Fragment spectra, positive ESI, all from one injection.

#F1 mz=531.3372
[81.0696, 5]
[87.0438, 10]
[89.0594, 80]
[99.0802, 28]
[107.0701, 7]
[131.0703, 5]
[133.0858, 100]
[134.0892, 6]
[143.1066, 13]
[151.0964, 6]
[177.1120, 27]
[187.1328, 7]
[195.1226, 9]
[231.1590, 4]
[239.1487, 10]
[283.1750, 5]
Composition C24H51O12+; not identified further. Class: Organooxygen compounds. Retention time: 4.0 min.
Assigned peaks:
- 283.1750 = C12H27O7+
- 239.1487 = C10H23O6+
- 231.1590 = C12H23O4+
- 195.1226 = C8H19O5+
- 187.1328 = C10H19O3+
- 177.1120 = C8H17O4+
- 151.0964 = C6H15O4+
- 143.1066 = C8H15O2+
- 131.0703 = C6H11O3+
- 107.0701 = C4H11O3+
- 99.0802 = C6H11O+
- 89.0594 = C4H9O2+
- 87.0438 = C4H7O2+
- 81.0696 = C6H9+

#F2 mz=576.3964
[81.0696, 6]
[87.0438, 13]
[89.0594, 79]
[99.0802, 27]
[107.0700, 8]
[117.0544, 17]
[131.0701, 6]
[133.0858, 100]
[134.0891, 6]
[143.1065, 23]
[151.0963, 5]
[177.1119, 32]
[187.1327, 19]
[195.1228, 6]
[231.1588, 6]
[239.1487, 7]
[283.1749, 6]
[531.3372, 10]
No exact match. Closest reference: undecaethylene glycol, OCCOCCOCCOCCOCCOCCOCCOCCOCCOCCOCCO ([M+NH4]+ 520.3328), shifted by +56.0626 (+C4H8). Formula C26H54O12, [M+NH4]+. The link is tentative. Retention time: 4.0 min.
Assigned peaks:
- 231.1588 = C12H23O4+
- 187.1327 = C10H19O3+
- 177.1119 = C8H17O4+
- 143.1065 = C8H15O2+
- 131.0701 = C6H11O3+
- 89.0594 = C4H9O2+
- 87.0438 = C4H7O2+

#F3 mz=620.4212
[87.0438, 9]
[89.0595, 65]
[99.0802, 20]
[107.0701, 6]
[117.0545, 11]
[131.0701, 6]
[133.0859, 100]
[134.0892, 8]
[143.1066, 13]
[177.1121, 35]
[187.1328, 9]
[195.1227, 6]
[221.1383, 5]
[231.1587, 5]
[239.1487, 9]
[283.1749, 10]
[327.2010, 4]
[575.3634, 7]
Ion C28H62NO13+, likely [M+NH4]+ of C28H58O13; structure open. Retention time: 4.1 min.
Assigned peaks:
- 575.3634 = C26H55O13+ (loss of C2H7N)
- 327.2010 = C14H31O8+
- 283.1749 = C12H27O7+
- 239.1487 = C10H23O6+
- 231.1587 = C12H23O4+
- 221.1383 = C10H21O5+
- 195.1227 = C8H19O5+
- 187.1328 = C10H19O3+
- 177.1121 = C8H17O4+
- 143.1066 = C8H15O2+
- 131.0701 = C6H11O3+
- 117.0545 = C5H9O3+
- 107.0701 = C4H11O3+
- 99.0802 = C6H11O+
- 89.0595 = C4H9O2+
- 87.0438 = C4H7O2+
Candidates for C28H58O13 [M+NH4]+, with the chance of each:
- CCCCOCCOCCOCCOCCOCCOCCOCCOCCOCCOCCOCCOCCO, p=0.10
- OCCOCCOCCOCCOCCOCCCCOCCCCOCCOCCOCCOCCOCCO, p=0.04
- none of these, p=0.86

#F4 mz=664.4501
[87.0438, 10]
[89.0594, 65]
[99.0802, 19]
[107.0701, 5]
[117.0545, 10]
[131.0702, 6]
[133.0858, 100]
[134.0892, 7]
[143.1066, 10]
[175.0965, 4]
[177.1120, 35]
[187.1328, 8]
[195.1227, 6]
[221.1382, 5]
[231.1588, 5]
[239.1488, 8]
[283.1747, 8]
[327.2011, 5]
Ion C30H66NO14+, likely [M+NH4]+ of C30H62O14; structure open. Retention time: 4.2 min.
Assigned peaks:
- 327.2011 = C14H31O8+
- 283.1747 = C12H27O7+
- 239.1488 = C10H23O6+
- 231.1588 = C12H23O4+
- 221.1382 = C10H21O5+
- 195.1227 = C8H19O5+
- 187.1328 = C10H19O3+
- 177.1120 = C8H17O4+
- 175.0965 = C8H15O4+
- 143.1066 = C8H15O2+
- 131.0702 = C6H11O3+
- 117.0545 = C5H9O3+
- 107.0701 = C4H11O3+
- 99.0802 = C6H11O+
- 89.0594 = C4H9O2+
- 87.0438 = C4H7O2+
Candidates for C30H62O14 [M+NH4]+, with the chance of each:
- CC(C)COCCOCCOCCOCCOCCOCCOCCOCCOCCOCCOCCOCCOCCO, p=0.07
- CCCCOCCOCCOCCOCCOCCOCCOCCOCCOCCOCCOCCOCCOCCO (in silico), p=0.03
- none of these, p=0.90

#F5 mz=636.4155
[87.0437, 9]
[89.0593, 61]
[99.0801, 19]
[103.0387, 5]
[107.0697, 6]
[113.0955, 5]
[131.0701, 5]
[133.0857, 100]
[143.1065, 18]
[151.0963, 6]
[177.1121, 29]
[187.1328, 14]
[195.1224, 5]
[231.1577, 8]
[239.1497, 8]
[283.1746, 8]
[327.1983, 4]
Ion C28H62NO14+, likely [M+NH4]+ of C28H58O14; structure open. Retention time: 4.2 min.
Assigned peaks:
- 283.1746 = C12H27O7+
- 239.1497 = C10H23O6+
- 231.1577 = C12H23O4+
- 195.1224 = C8H19O5+
- 187.1328 = C10H19O3+
- 177.1121 = C8H17O4+
- 151.0963 = C6H15O4+
- 143.1065 = C8H15O2+
- 131.0701 = C6H11O3+
- 113.0955 = C7H13O+
- 107.0697 = C4H11O3+
- 103.0387 = C4H7O3+
- 99.0801 = C6H11O+
- 89.0593 = C4H9O2+
- 87.0437 = C4H7O2+

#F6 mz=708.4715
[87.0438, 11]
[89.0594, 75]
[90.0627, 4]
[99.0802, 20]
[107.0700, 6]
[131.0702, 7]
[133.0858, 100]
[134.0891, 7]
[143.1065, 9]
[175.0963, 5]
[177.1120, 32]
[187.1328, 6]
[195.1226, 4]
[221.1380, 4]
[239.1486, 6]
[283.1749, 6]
Ion C32H70NO15+, likely [M+NH4]+ of C32H66O15; structure open. Class: Organooxygen compounds. Retention time: 4.3 min.
Assigned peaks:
- 283.1749 = C12H27O7+
- 239.1486 = C10H23O6+
- 221.1380 = C10H21O5+
- 195.1226 = C8H19O5+
- 187.1328 = C10H19O3+
- 177.1120 = C8H17O4+
- 175.0963 = C8H15O4+
- 143.1065 = C8H15O2+
- 131.0702 = C6H11O3+
- 107.0700 = C4H11O3+
- 99.0802 = C6H11O+
- 89.0594 = C4H9O2+
- 87.0438 = C4H7O2+
Candidates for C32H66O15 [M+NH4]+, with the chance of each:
- CCCCOCCOCCOCCOCCOCCOCCOCCOCCOCCOCCOCCOCCOCCOCCO, p=0.33
- none of these, p=0.67

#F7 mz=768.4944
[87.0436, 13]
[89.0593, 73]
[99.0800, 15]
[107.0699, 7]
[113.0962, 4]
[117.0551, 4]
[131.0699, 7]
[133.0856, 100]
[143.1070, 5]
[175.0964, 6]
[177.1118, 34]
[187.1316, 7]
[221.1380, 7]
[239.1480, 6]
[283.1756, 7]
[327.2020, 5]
Ion C34H74NO17+, likely [M+NH4]+ of C34H70O17; structure open. Class: Organooxygen compounds. Retention time: 4.4 min.
Assigned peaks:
- 327.2020 = C14H31O8+
- 283.1756 = C12H27O7+
- 239.1480 = C10H23O6+
- 221.1380 = C10H21O5+
- 187.1316 = C10H19O3+
- 177.1118 = C8H17O4+
- 175.0964 = C8H15O4+
- 143.1070 = C8H15O2+
- 131.0699 = C6H11O3+
- 117.0551 = C5H9O3+
- 113.0962 = C7H13O+
- 107.0699 = C4H11O3+
- 99.0800 = C6H11O+
- 89.0593 = C4H9O2+
- 87.0436 = C4H7O2+
Candidates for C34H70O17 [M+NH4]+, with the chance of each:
- CCC(CO)(COCCOCCOCCOCCOCCOCCOCCO)COCCOCCOCCOCCOCCOCCOCCO (in silico), p=0.07
- CCC(COCCOCCOCCOCCO)(COCCOCCOCCOCCOCCO)COCCOCCOCCOCCOCCO (in silico), p=0.04
- none of these, p=0.89

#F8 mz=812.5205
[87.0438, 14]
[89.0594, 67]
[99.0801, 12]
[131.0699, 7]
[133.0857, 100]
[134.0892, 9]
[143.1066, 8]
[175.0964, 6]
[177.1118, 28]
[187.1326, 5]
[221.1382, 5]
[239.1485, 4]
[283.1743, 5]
Ion C36H78NO18+, likely [M+NH4]+ of C36H74O18; structure open. Class: Organooxygen compounds. Retention time: 4.4 min.
Assigned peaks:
- 283.1743 = C12H27O7+
- 239.1485 = C10H23O6+
- 221.1382 = C10H21O5+
- 187.1326 = C10H19O3+
- 177.1118 = C8H17O4+
- 175.0964 = C8H15O4+
- 143.1066 = C8H15O2+
- 131.0699 = C6H11O3+
- 99.0801 = C6H11O+
- 89.0594 = C4H9O2+
- 87.0438 = C4H7O2+
Candidates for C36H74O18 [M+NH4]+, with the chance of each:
- CCC(COCCOCCOCCOCCOCCO)(COCCOCCOCCOCCOCCO)COCCOCCOCCOCCOCCO, p=0.30
- CCC(COCCOCCOCCOCCO)(COCCOCCOCCOCCO)COCCOCCOCCOCCOCCOCCOCCO (in silico), p=0.05
- CCC(CO)(COCCOCCOCCOCCOCCOCCOCCO)COCCOCCOCCOCCOCCOCCOCCOCCO (in silico), p=0.04
- none of these, p=0.61

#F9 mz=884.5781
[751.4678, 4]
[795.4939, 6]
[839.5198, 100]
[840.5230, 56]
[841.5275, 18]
No confident match or formula. Retention time: 4.6 min.

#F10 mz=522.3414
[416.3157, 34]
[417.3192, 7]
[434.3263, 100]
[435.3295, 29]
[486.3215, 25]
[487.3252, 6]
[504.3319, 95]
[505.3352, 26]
Best ion formula, uncertain: C29H48NO7+. Retention time: 4.6 min.
Assigned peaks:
- 504.3319 = C29H46NO6+ (loss of H2O)
- 486.3215 = C29H44NO5+ (loss of 2 H2O)
- 434.3263 = C26H44NO4+ (loss of C3H4O3)
- 416.3157 = C26H42NO3+

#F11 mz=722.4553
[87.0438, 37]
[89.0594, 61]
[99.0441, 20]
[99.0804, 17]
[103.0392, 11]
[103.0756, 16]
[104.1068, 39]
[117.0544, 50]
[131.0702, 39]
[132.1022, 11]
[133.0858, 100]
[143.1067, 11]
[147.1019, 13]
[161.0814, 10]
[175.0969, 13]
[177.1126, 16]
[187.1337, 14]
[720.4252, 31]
Composition C32H68NO16+; not identified further. Retention time: 5.0 min.
Assigned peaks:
- 177.1126 = C8H17O4+
- 175.0969 = C8H15O4+
- 161.0814 = C7H13O4+
- 147.1019 = C7H15O3+
- 143.1067 = C8H15O2+
- 131.0702 = C6H11O3+
- 117.0544 = C5H9O3+
- 103.0756 = C5H11O2+
- 103.0392 = C4H7O3+
- 99.0804 = C6H11O+
- 99.0441 = C5H7O2+
- 89.0594 = C4H9O2+
- 87.0438 = C4H7O2+

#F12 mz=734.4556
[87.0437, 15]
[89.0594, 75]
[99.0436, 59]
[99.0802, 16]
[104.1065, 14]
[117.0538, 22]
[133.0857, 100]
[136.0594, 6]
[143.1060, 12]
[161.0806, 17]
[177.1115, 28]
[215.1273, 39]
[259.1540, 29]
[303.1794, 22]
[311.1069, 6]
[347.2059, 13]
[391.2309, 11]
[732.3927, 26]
Ion C33H68NO16+, likely [M+NH4]+ of C33H64O16; structure open. Retention time: 5.3 min.
Assigned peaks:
- 391.2309 = C19H35O8+
- 347.2059 = C17H31O7+
- 311.1069 = C22H15O2+
- 303.1794 = C15H27O6+
- 259.1540 = C13H23O5+
- 215.1273 = C11H19O4+
- 177.1115 = C8H17O4+
- 161.0806 = C7H13O4+
- 143.1060 = C8H15O2+
- 117.0538 = C5H9O3+
- 99.0802 = C6H11O+
- 99.0436 = C5H7O2+
- 89.0594 = C4H9O2+
- 87.0437 = C4H7O2+

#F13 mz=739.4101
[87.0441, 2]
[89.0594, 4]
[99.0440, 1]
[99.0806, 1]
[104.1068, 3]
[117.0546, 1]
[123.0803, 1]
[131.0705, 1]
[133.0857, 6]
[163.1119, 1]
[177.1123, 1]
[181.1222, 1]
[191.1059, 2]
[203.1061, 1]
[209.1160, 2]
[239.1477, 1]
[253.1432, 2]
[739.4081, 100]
Ion C33H64NaO16+, likely [M+Na]+ of C33H64O16; structure open. This ion alone may not settle the call. Retention time: 5.3 min.
Assigned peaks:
- 739.4081 = C33H64NaO16+ precursor
- 253.1432 = C14H21O4+
- 239.1477 = C10H23O6+
- 209.1160 = C12H17O3+
- 203.1061 = C13H15O2+
- 191.1059 = C12H15O2+
- 181.1222 = C11H17O2+
- 177.1123 = C8H17O4+
- 163.1119 = C11H15O+
- 131.0705 = C6H11O3+
- 123.0803 = C8H11O+
- 117.0546 = C5H9O3+
- 99.0806 = C6H11O+
- 99.0440 = C5H7O2+
- 89.0594 = C4H9O2+
- 87.0441 = C4H7O2+

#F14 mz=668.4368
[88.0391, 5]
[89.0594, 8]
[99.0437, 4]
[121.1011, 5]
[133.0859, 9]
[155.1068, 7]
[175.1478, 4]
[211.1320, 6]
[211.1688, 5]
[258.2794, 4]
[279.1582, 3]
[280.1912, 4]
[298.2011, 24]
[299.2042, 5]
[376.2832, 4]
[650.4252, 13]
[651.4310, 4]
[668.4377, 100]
Composition C36H62NO10+; not identified further. Retention time: 5.7 min.
Assigned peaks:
- 668.4377 = C36H62NO10+ precursor
- 650.4252 = C36H60NO9+ (loss of H2O)
- 376.2832 = C23H38NO3+
- 298.2011 = C16H28NO4+
- 280.1912 = C16H26NO3+
- 279.1582 = C16H23O4+
- 258.2794 = C16H36NO+
- 211.1688 = C13H23O2+
- 211.1320 = C12H19O3+
- 175.1478 = C13H19+
- 155.1068 = C9H15O2+
- 121.1011 = C9H13+
- 99.0437 = C5H7O2+
- 88.0391 = C3H6NO2+

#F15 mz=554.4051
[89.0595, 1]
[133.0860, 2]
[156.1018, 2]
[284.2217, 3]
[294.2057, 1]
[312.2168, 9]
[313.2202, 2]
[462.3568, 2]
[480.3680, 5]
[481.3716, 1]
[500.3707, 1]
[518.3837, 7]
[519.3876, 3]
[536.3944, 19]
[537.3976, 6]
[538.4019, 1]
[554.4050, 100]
Composition C31H56NO7+; not identified further. Retention time: 5.7 min.
Assigned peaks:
- 554.4050 = C31H56NO7+ precursor
- 536.3944 = C31H54NO6+ (loss of H2O)
- 518.3837 = C31H52NO5+ (loss of 2 H2O)
- 500.3707 = C31H50NO4+ (loss of 3 H2O)
- 480.3680 = C28H50NO5+ (loss of C3H6O2)
- 462.3568 = C28H48NO4+ (loss of C3H8O3)
- 312.2168 = C17H30NO4+
- 294.2057 = C17H28NO3+
- 284.2217 = C16H30NO3+
- 156.1018 = C8H14NO2+

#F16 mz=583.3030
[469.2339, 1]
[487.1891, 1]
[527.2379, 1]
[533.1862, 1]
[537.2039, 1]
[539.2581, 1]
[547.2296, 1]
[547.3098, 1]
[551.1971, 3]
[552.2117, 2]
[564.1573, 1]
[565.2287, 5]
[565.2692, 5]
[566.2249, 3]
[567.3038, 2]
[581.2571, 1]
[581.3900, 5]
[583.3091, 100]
No annotation. Retention time: 5.8 min.

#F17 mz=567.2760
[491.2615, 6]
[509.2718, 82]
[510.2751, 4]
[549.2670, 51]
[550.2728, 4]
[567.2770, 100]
Ion C27H44NaO11+, likely [M+Na]+ of C27H44O11; structure open. Class: Steroids and steroid derivatives. Retention time: 6.2 min.
Assigned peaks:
- 567.2770 = C27H44NaO11+ precursor
- 549.2670 = C27H42NaO10+ (loss of H2O)
Candidates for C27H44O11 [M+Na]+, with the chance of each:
- CC12CCC(C3(O)OC(C(=O)O)C(O)C(O)C3O)CC1CCC1C2C(O)CC2(C)C1CCC2(O)C(O)CO, p=0.10
- none of these, p=0.90

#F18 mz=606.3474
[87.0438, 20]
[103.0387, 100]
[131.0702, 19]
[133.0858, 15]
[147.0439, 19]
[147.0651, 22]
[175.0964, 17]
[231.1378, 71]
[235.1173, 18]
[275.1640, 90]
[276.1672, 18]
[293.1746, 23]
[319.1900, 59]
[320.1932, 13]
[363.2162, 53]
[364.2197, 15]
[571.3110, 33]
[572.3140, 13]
Ion C29H52NO12+, likely [M+NH4]+ of C29H48O12; structure open. Retention time: 6.3 min.
Assigned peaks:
- 571.3110 = C29H47O11+ (loss of H2O + NH3)
- 319.1900 = C19H27O4+
- 293.1746 = C17H25O4+
- 275.1640 = C17H23O3+
- 235.1173 = C10H19O6+
- 231.1378 = C15H19O2+
- 175.0964 = C8H15O4+
- 147.0651 = C6H11O4+
- 147.0439 = C9H7O2+
- 131.0702 = C6H11O3+
- 103.0387 = C4H7O3+
- 87.0438 = C4H7O2+

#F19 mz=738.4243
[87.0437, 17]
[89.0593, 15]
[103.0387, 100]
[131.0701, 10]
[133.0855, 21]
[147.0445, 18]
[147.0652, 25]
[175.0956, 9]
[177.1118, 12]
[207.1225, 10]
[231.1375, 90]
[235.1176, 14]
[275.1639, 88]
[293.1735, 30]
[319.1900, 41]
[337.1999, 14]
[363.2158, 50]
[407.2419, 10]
Ion C35H64NO15+, likely [M+NH4]+ of C35H60O15; structure open. Retention time: 6.4 min.
Assigned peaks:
- 363.2158 = C21H31O5+
- 337.1999 = C19H29O5+
- 319.1900 = C19H27O4+
- 293.1735 = C17H25O4+
- 275.1639 = C17H23O3+
- 235.1176 = C10H19O6+
- 231.1375 = C15H19O2+
- 207.1225 = C9H19O5+
- 177.1118 = C8H17O4+
- 175.0956 = C8H15O4+
- 147.0652 = C6H11O4+
- 147.0445 = C9H7O2+
- 131.0701 = C6H11O3+
- 103.0387 = C4H7O3+
- 89.0593 = C4H9O2+
- 87.0437 = C4H7O2+

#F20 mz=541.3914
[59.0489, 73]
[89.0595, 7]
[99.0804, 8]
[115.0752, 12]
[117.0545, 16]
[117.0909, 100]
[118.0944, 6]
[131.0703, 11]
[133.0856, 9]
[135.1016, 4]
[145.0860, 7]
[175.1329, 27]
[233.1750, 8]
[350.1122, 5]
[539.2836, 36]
Composition C27H57O10+; not identified further. Class: Organooxygen compounds. Retention time: 6.9 min.
Assigned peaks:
- 233.1750 = C12H25O4+
- 175.1329 = C9H19O3+
- 145.0860 = C7H13O3+
- 135.1016 = C6H15O3+
- 131.0703 = C6H11O3+
- 117.0909 = C6H13O2+
- 117.0545 = C5H9O3+
- 115.0752 = C6H11O2+
- 99.0804 = C6H11O+
- 89.0595 = C4H9O2+
- 59.0489 = C3H7O+

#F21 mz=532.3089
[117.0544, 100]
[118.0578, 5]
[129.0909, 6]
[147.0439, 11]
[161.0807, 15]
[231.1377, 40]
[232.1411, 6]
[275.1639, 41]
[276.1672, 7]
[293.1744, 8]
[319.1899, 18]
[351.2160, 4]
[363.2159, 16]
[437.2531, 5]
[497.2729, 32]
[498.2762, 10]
Ion C26H46NO10+, likely [M+NH4]+ of C26H42O10; structure open. Retention time: 6.9 min.
Assigned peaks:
- 497.2729 = C26H41O9+ (loss of H2O + NH3)
- 437.2531 = C24H37O7+ (loss of C2H9NO3)
- 351.2160 = C20H31O5+
- 293.1744 = C17H25O4+
- 275.1639 = C17H23O3+
- 231.1377 = C15H19O2+
- 161.0807 = C7H13O4+
- 147.0439 = C9H7O2+
- 129.0909 = C7H13O2+
- 117.0544 = C5H9O3+

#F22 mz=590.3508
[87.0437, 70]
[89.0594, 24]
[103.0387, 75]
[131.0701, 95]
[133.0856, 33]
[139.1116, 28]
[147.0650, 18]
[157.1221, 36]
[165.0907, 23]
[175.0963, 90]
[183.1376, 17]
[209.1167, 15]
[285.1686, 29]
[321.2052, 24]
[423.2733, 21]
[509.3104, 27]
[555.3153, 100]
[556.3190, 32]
Ion C29H52NO11+, likely [M+NH4]+ of C29H48O11; structure open. Retention time: 7.3 min.
Assigned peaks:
- 555.3153 = C29H47O10+ (loss of H2O + NH3)
- 509.3104 = C28H45O8+ (loss of CH7NO3)
- 423.2733 = C24H39O6+
- 321.2052 = C19H29O4+
- 285.1686 = C15H25O5+
- 209.1167 = C12H17O3+
- 183.1376 = C11H19O2+
- 175.0963 = C8H15O4+
- 165.0907 = C10H13O2+
- 157.1221 = C9H17O2+
- 147.0650 = C6H11O4+
- 139.1116 = C9H15O+
- 131.0701 = C6H11O3+
- 103.0387 = C4H7O3+
- 89.0594 = C4H9O2+
- 87.0437 = C4H7O2+

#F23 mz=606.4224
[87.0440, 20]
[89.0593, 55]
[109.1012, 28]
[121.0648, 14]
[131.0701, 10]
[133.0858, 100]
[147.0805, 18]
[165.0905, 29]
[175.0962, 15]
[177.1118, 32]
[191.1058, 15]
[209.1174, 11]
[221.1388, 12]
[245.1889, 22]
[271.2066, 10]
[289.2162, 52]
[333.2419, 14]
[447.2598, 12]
Ion C31H60NO10+, likely [M+NH4]+ of C31H56O10; structure open. Retention time: 7.3 min.
Assigned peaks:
- 447.2598 = C22H39O9+
- 333.2419 = C21H33O3+
- 289.2162 = C19H29O2+
- 271.2066 = C19H27O+
- 245.1889 = C17H25O+
- 221.1388 = C10H21O5+
- 209.1174 = C12H17O3+
- 191.1058 = C12H15O2+
- 177.1118 = C8H17O4+
- 175.0962 = C8H15O4+
- 165.0905 = C10H13O2+
- 147.0805 = C10H11O+
- 131.0701 = C6H11O3+
- 121.0648 = C8H9O+
- 109.1012 = C8H13+
- 89.0593 = C4H9O2+
- 87.0440 = C4H7O2+

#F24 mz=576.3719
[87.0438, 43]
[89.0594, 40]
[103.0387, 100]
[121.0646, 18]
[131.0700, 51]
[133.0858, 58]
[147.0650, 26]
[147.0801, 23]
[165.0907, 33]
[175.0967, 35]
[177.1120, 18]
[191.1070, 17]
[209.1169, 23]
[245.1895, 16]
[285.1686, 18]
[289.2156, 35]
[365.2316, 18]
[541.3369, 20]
Ion C29H54NO10+, likely [M+NH4]+ of C29H50O10; structure open. Retention time: 7.4 min.
Assigned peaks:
- 541.3369 = C29H49O9+ (loss of H2O + NH3)
- 289.2156 = C19H29O2+
- 285.1686 = C15H25O5+
- 245.1895 = C17H25O+
- 209.1169 = C12H17O3+
- 191.1070 = C12H15O2+
- 177.1120 = C8H17O4+
- 175.0967 = C8H15O4+
- 165.0907 = C10H13O2+
- 147.0801 = C10H11O+
- 147.0650 = C6H11O4+
- 131.0700 = C6H11O3+
- 121.0646 = C8H9O+
- 103.0387 = C4H7O3+
- 89.0594 = C4H9O2+
- 87.0438 = C4H7O2+

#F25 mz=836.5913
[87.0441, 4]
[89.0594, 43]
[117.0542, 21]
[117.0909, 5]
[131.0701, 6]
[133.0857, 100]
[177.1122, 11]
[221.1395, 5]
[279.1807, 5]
Ion C40H86NO16+, likely [M+NH4]+ of C40H82O16; structure open. Class: Organooxygen compounds. Retention time: 7.6 min.
Assigned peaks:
- 279.1807 = C13H27O6+
- 177.1122 = C8H17O4+
- 131.0701 = C6H11O3+
- 117.0909 = C6H13O2+
- 117.0542 = C5H9O3+
- 89.0594 = C4H9O2+
- 87.0441 = C4H7O2+

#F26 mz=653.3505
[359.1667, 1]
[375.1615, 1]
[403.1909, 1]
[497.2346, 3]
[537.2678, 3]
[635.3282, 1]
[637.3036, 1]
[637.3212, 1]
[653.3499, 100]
Ion C32H54NaO12+, likely [M+Na]+ of C32H54O12; structure open. This ion alone may not settle the call. Retention time: 8.1 min.
Assigned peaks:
- 653.3499 = C32H54NaO12+ precursor
- 637.3212 = C31H50NaO12+ (loss of CH4)
- 537.2678 = C26H42NaO10+
- 497.2346 = C23H38NaO10+
- 375.1615 = C15H28NaO9+
- 359.1667 = C15H28NaO8+

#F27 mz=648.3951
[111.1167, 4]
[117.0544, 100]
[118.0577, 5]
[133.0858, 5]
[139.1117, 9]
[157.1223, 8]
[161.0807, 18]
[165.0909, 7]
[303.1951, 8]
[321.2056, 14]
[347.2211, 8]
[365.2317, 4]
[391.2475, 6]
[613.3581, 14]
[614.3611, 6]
Ion C32H58NO12+, likely [M+NH4]+ of C32H54O12; structure open. Retention time: 8.1 min.
Assigned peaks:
- 613.3581 = C32H53O11+ (loss of H2O + NH3)
- 365.2317 = C21H33O5+
- 347.2211 = C21H31O4+
- 321.2056 = C19H29O4+
- 303.1951 = C19H27O3+
- 165.0909 = C10H13O2+
- 161.0807 = C7H13O4+
- 157.1223 = C9H17O2+
- 139.1117 = C9H15O+
- 117.0544 = C5H9O3+
- 111.1167 = C8H15+

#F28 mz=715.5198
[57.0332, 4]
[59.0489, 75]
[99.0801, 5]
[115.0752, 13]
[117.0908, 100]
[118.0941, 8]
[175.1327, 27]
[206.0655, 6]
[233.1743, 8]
PPG (12), CC(O)COC(C)COC(C)COC(C)COC(C)COC(C)COC(C)COC(C)COC(C)COC(C)COC(C)COC(C)CO; C36H74O13, [M+H]+. No standard was run. Retention time: 8.6 min.
Assigned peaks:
- 233.1743 = C12H25O4+
- 175.1327 = C9H19O3+
- 117.0908 = C6H13O2+
- 115.0752 = C6H11O2+
- 99.0801 = C6H11O+
- 59.0489 = C3H7O+
- 57.0332 = C3H5O+
Candidates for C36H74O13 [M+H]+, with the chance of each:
- PPG (12), CC(O)COC(C)COC(C)COC(C)COC(C)COC(C)COC(C)COC(C)COC(C)COC(C)COC(C)COC(C)CO, p=0.93
- none of these, p=0.07

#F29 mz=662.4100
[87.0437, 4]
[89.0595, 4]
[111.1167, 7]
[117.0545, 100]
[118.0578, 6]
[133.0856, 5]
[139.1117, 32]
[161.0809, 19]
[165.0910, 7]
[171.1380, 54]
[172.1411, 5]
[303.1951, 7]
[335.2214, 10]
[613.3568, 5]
Ion C33H60NO12+, likely [M+NH4]+ of C33H56O12; structure open. Retention time: 9.0 min.
Assigned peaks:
- 613.3568 = C32H53O11+ (loss of CH7NO)
- 335.2214 = C20H31O4+
- 303.1951 = C19H27O3+
- 171.1380 = C10H19O2+
- 165.0910 = C10H13O2+
- 161.0809 = C7H13O4+
- 139.1117 = C9H15O+
- 117.0545 = C5H9O3+
- 111.1167 = C8H15+
- 89.0595 = C4H9O2+
- 87.0437 = C4H7O2+

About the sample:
Species: Ostreopsis
Instrument: LTQ Orbitrap Elite
Extract: PPL solid phase extraction at pH 2
Material: culture supernatant
Method: HCD 25 fragmentation
Study: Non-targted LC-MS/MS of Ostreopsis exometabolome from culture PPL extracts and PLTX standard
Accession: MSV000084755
